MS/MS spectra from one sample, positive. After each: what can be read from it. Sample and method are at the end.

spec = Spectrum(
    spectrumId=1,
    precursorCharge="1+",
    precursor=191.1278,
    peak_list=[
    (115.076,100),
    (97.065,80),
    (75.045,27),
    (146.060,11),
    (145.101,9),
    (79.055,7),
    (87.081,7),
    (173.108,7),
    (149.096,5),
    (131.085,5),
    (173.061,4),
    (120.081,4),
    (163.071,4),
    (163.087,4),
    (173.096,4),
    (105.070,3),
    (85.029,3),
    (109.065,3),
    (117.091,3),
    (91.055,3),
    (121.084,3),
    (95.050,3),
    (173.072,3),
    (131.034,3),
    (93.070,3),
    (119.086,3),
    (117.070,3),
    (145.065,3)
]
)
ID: Ion formula C9H19O4+; adduct and structure open. Elutes at 3.1 min.
Peaks: 75.045 = C3H7O2+; 79.055 = C6H7+; 87.081 = C5H11O+; 97.065 = C6H9O+ (loss of C3H10O3); 115.076 = C6H11O2+ (loss of C3H8O2)

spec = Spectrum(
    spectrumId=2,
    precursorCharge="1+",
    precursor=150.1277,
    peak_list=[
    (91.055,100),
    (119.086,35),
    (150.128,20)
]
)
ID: Ion formula C10H16N+; adduct and structure open. Elutes at 3.4 min.
Peaks: 91.055 = C7H7+ (loss of C3H9N); 119.086 = C9H11+ (loss of CH5N); 150.128 = precursor

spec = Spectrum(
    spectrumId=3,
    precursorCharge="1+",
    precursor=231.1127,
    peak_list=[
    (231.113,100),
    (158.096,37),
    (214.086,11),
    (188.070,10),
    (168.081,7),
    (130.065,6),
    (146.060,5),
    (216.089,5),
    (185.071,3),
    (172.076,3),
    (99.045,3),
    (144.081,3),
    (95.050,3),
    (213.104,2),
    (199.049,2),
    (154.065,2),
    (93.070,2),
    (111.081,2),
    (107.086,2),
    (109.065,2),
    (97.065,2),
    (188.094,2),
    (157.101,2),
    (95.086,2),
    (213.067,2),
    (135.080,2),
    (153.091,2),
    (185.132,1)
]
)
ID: Likely formula C13H14N2O2 ([M+H]+, ion C13H15N2O2+). Elutes at 3.6 min.
Candidates for C13H14N2O2 [M+H]+, with the chance of each: N-[2-(1H-indol-3-yl)ethyl]-2-oxopropanamide, CC(=O)C(=O)NCCc1c[nH]c2ccccc12 0.26; Tetrahydroharman-3-carboxylic acid, CC1NC(C(=O)O)Cc2c1[nH]c1ccccc21 0.24; other 0.50
Peaks: 93.070 = C7H9+; 95.050 = C6H7O+; 95.086 = C7H11+; 97.065 = C6H9O+; 99.045 = C5H7O2+; 107.086 = C8H11+; 109.065 = C7H9O+; 111.081 = C7H11O+; 130.065 = C9H8N+; 144.081 = C10H10N+ (loss of C3H5NO2); 146.060 = C9H8NO+ (loss of C4H7NO); 153.091 = C9H13O2+ (loss of C4H2N2); 154.065 = C11H8N+ (loss of C2H7NO2); 157.101 = C12H13+ (loss of CH2N2O2); 158.096 = C11H12N+ (loss of C2H3NO2); 168.081 = C12H10N+ (loss of CH5NO2); 172.076 = C11H10NO+ (loss of C2H5NO); 185.071 = C11H9N2O+ (loss of C2H6O); 188.070 = C11H10NO2+ (loss of C2H5N); 214.086 = C13H12NO2+ (loss of NH3); 216.089 = C12H12N2O2+•; 231.113 = precursor

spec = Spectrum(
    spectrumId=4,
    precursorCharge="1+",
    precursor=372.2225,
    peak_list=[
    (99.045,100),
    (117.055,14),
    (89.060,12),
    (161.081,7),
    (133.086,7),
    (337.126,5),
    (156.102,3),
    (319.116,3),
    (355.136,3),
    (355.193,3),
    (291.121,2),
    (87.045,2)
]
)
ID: Likely formula C15H30O9 ([M+NH4]+, ion C15H34NO9+). Class: Carboxylic acids and derivatives. Elutes at 3.6 min.
Peaks: 89.060 = C4H9O2+; 99.045 = C5H7O2+; 117.055 = C5H9O3+; 161.081 = C7H13O4+

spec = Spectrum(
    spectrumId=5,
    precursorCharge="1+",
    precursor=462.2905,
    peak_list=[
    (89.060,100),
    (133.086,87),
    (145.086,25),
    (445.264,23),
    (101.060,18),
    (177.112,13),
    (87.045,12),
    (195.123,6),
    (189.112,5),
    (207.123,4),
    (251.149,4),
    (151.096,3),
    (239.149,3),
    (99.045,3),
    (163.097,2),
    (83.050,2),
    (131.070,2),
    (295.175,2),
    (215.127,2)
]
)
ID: Likely formula C19H40O11 ([M+NH4]+, ion C19H44NO11+). Elutes at 3.6 min.
Candidates for C19H40O11 [M+NH4]+, with the chance of each: OCCOCCOCCOCCOCC(O)COCCOCCOCCOCCO (in silico) 0.06; OCCOCCOCCOCCOCCOCC(O)COCCOCCOCCO (in silico) 0.05; other 0.89
Peaks: 87.045 = C4H7O2+; 89.060 = C4H9O2+; 101.060 = C5H9O2+; 145.086 = C7H13O3+; 177.112 = C8H17O4+; 189.112 = C9H17O4+; 195.123 = C8H19O5+; 207.123 = C9H19O5+; 445.264 = C19H41O11+ (loss of NH3)

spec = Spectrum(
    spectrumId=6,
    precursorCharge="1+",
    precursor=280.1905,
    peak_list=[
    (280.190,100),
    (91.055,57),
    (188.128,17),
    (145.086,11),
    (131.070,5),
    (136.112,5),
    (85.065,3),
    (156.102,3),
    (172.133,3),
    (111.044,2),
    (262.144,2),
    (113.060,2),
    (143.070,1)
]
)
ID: Ion formula C16H26NO3+; adduct and structure open. Class: Benzene and substituted derivatives. Elutes at 3.7 min.
Peaks: 85.065 = C5H9O+; 91.055 = C7H7+; 131.070 = C6H11O3+; 136.112 = C9H14N+; 145.086 = C7H13O3+; 156.102 = C8H14NO2+; 172.133 = C9H18NO2+; 188.128 = C9H18NO3+ (loss of C7H8); 280.190 = precursor

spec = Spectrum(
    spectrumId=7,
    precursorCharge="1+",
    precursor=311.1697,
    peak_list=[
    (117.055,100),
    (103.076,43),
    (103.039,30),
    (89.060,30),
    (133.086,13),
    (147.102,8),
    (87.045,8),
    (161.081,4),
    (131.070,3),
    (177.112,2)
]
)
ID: Ion formula C13H27O8+; adduct and structure open. Elutes at 3.7 min.
Peaks: 87.045 = C4H7O2+; 89.060 = C4H9O2+; 103.039 = C4H7O3+; 103.076 = C5H11O2+; 117.055 = C5H9O3+; 147.102 = C7H15O3+; 161.081 = C7H13O4+

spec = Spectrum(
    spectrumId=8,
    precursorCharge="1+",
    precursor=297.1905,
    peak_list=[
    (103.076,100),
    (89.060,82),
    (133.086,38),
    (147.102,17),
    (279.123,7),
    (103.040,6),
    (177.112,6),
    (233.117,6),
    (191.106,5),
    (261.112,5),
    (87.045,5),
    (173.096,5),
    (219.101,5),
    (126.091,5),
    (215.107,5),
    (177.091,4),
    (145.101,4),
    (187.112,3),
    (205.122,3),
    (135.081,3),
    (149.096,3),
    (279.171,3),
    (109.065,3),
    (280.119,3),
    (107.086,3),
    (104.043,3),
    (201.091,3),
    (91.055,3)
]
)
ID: Likely formula C13H28O7 ([M+H]+, ion C13H29O7+). Elutes at 3.7 min.
Candidates for C13H28O7 [M+H]+, with the chance of each: hexaethylene glycol monomethyl ether, COCCOCCOCCOCCOCCOCCO 0.46; other 0.54
Peaks: 87.045 = C4H7O2+; 89.060 = C4H9O2+; 103.040 = C4H7O3+; 103.076 = C5H11O2+; 147.102 = C7H15O3+; 177.112 = C8H17O4+

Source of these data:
Source given for the study: environmental samples
Mass spectrometer: Q Exactive
Preparation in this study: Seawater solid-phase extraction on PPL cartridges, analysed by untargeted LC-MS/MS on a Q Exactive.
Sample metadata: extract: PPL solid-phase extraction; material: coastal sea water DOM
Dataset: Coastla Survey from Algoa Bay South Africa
